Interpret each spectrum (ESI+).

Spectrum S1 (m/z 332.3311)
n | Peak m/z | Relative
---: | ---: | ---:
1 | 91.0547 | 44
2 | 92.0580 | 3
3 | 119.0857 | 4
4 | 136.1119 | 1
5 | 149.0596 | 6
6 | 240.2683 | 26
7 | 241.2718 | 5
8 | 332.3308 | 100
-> The ion is C23H42N+. Class: Benzene and substituted derivatives. Estimated probability 1.00. tR 7.7 min.

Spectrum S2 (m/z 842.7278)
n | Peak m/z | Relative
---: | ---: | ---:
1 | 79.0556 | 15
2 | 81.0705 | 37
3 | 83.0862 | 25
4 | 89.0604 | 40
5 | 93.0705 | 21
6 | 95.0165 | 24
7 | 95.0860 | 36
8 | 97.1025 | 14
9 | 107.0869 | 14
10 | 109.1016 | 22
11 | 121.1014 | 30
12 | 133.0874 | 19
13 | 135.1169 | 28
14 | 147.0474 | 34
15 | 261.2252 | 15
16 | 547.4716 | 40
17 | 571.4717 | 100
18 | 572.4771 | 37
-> Lipid: TG 50:5 (C53H92O6, [M+NH4]+). Sum composition; the individual chains are not resolved. tR 7.5 min.

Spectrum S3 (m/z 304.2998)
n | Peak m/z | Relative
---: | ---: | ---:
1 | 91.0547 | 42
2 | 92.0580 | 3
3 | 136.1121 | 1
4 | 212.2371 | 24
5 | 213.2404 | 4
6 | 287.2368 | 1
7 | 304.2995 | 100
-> Assigned ions: 212.2371 C14H30N+, 91.0547 C7H7+. The ion is C21H38N+. Class: Benzene and substituted derivatives. Estimated probability 1.00. tR 7.6 min.

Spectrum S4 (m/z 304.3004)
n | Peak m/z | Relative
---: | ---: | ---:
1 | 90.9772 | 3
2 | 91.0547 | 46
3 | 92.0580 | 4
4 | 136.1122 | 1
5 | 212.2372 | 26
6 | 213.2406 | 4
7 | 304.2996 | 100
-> Benzododecinium, CCCCCCCCCCCC[N+](C)(C)Cc1ccccc1 or a close isomer (C21H38N, [M]+). Class: Benzene and substituted derivatives. Estimated probability 0.92. tR 7.8 min.
Ranked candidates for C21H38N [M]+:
- Benzododecinium, CCCCCCCCCCCC[N+](C)(C)Cc1ccccc1: 92%
- something else: 8%

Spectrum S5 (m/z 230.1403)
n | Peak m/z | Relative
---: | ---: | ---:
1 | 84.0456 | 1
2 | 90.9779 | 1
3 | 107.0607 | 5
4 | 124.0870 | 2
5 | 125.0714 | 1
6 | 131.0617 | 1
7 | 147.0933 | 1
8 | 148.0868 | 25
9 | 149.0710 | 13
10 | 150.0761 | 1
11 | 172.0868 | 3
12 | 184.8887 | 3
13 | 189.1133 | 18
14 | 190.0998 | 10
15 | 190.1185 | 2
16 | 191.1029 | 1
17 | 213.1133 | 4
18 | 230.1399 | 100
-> Fragments: 213.1133 C12H13N4+, 189.1133 C10H13N4+, 172.0868 C10H10N3+, 148.0868 C8H10N3+, 124.0870 C6H10N3+, 107.0607 C6H7N2+. The ion is C12H16N5+. Estimated probability 0.94. tR 7.8 min.

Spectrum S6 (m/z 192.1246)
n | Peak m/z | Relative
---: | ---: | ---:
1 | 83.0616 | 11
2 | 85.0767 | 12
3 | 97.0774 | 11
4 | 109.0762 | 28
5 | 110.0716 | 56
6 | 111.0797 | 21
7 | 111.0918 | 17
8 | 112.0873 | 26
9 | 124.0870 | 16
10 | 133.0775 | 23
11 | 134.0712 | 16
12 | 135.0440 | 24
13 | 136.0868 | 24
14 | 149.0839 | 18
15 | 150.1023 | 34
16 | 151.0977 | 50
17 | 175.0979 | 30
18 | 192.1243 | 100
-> The ion is C9H14N5+. Estimated probability 1.00. tR 7.7 min.

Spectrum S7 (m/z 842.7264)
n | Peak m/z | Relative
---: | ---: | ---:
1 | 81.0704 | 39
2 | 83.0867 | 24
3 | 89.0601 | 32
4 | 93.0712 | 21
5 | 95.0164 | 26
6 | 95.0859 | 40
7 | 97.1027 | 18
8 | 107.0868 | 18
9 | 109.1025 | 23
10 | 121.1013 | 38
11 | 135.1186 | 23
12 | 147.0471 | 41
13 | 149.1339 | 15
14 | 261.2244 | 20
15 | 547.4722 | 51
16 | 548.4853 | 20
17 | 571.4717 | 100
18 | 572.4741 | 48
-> Fragment formulas: 571.4717 C37H63O4+, 547.4722 C35H63O4+, 121.1013 C9H13+, 95.0859 C7H11+, 81.0704 C6H9+. triacylglycerol; TG 50:5; C53H92O6; [M+NH4]+. Sum composition; the individual chains are not resolved. tR 7.6 min.

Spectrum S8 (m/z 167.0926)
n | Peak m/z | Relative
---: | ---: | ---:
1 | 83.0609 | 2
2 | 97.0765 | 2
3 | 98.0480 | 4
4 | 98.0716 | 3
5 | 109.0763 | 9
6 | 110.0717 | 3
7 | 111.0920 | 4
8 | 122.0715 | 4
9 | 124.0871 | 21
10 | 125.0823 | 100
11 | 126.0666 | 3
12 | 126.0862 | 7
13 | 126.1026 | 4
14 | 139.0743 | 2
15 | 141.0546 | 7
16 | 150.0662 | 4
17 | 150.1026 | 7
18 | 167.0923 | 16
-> The ion is C7H11N4O+. Class: Organonitrogen compounds. Estimated probability 0.98. tR 7.6 min.

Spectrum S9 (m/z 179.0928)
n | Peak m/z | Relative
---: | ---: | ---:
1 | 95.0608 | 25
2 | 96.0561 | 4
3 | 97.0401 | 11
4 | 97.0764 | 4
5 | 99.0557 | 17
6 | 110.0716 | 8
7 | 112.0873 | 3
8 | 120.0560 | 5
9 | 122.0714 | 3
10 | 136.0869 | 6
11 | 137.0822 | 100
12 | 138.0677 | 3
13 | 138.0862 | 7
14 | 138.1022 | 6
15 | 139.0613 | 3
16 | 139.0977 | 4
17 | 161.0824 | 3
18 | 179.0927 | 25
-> Assigned ions: 137.0822 C6H9N4+, 136.0869 C7H10N3+, 110.0716 C5H8N3+, 99.0557 C4H7N2O+, 97.0401 C4H5N2O+, 95.0608 C5H7N2+. The ion is C8H11N4O+. Estimated probability 0.96. tR 7.6 min.

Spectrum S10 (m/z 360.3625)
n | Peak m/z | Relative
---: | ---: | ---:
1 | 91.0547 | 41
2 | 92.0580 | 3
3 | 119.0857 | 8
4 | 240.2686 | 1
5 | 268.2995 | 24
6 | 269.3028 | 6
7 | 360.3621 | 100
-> The ion is C25H46N+. Class: Benzene and substituted derivatives. Estimated probability 1.00. tR 7.6 min.

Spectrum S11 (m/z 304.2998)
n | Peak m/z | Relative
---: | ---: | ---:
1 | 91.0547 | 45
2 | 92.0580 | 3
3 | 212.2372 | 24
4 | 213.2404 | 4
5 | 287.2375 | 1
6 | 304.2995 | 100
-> Benzododecinium, CCCCCCCCCCCC[N+](C)(C)Cc1ccccc1 or a close isomer (C21H38N, [M]+). Class: Benzene and substituted derivatives. Estimated probability 0.97. tR 7.7 min.
Ranked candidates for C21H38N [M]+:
- Benzododecinium, CCCCCCCCCCCC[N+](C)(C)Cc1ccccc1: 97%
- something else: 3%

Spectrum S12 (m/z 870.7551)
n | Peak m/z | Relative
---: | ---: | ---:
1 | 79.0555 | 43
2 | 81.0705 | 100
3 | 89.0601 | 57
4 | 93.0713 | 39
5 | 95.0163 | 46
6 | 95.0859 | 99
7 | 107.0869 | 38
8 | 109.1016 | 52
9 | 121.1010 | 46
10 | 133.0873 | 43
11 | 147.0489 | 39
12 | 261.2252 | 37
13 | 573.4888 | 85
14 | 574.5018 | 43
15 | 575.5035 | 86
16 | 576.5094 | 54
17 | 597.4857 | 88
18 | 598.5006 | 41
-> Lipid: TG 52:5 (C55H96O6, [M+NH4]+). Only the total of carbons and double bonds is known. tR 7.6 min.

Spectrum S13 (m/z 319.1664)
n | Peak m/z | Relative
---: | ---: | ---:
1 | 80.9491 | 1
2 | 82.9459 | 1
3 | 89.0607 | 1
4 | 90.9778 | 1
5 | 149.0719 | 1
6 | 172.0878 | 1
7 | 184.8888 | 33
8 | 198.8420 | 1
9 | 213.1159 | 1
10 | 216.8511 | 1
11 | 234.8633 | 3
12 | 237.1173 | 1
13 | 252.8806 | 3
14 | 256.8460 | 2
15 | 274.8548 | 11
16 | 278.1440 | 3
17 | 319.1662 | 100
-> Unknown. tR 7.8 min.

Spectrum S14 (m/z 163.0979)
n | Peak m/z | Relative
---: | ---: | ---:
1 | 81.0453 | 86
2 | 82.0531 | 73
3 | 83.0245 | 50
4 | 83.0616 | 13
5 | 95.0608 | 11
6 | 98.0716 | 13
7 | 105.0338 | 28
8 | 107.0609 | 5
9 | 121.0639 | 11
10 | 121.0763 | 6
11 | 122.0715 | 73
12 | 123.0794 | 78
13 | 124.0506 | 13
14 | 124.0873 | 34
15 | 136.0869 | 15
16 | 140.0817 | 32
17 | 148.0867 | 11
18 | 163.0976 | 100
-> The ion is C8H11N4+. Estimated probability 1.00. tR 7.6 min.

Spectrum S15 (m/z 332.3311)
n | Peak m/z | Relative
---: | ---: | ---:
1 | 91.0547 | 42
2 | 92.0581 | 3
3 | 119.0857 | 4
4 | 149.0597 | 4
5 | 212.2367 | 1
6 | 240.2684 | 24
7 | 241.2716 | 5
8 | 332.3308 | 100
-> Main product ions: 240.2684 C16H34N+, 119.0857 C9H11+, 91.0547 C7H7+. The ion is C23H42N+. Class: Benzene and substituted derivatives. Estimated probability 1.00. tR 7.6 min.

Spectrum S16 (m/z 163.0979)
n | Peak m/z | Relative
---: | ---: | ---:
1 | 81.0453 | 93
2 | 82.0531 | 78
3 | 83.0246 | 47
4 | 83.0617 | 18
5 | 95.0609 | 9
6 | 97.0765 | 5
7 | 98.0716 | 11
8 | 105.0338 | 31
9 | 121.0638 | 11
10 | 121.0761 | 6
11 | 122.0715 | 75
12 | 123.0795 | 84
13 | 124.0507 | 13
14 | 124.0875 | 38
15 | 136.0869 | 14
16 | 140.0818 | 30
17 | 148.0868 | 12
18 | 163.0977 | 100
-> The ion is C8H11N4+. Estimated probability 1.00. tR 7.7 min.

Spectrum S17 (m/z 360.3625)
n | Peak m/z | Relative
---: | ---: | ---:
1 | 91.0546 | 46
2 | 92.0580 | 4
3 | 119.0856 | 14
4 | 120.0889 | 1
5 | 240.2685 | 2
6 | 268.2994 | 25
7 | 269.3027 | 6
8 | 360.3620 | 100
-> Main product ions: 268.2994 C18H38N+, 91.0546 C7H7+. The ion is C25H46N+. Class: Benzene and substituted derivatives. Estimated probability 1.00. tR 7.5 min.

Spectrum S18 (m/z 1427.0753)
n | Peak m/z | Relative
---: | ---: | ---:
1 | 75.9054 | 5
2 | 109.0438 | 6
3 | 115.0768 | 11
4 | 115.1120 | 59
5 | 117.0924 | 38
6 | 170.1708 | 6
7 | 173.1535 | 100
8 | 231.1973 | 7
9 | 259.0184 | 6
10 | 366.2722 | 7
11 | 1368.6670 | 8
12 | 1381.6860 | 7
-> Not annotated. tR 7.6 min.

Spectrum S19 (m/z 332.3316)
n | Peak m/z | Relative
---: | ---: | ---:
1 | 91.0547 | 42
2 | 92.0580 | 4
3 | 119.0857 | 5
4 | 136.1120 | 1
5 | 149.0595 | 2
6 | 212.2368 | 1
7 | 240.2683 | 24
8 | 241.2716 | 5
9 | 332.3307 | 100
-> The ion is C23H42N+. Class: Benzene and substituted derivatives. Estimated probability 1.00. tR 7.8 min.

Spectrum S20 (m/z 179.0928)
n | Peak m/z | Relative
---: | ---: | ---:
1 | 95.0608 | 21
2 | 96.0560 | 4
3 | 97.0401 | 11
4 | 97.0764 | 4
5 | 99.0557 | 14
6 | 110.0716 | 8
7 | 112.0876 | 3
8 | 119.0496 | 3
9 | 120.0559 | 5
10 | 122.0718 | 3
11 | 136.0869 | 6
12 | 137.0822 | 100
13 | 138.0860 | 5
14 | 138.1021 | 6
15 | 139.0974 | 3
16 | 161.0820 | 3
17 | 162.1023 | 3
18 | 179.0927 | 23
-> Peaks explained: 137.0822 C6H9N4+, 99.0557 C4H7N2O+, 95.0608 C5H7N2+. The ion is C8H11N4O+. Estimated probability 0.96. tR 7.7 min.

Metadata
Listed for the study as a whole: Homo sapiens, environmental samples
Acquired on: Orbitrap (Q-Exactive)
Preparation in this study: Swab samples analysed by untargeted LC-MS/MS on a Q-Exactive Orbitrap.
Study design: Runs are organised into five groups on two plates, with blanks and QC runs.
Material: swab
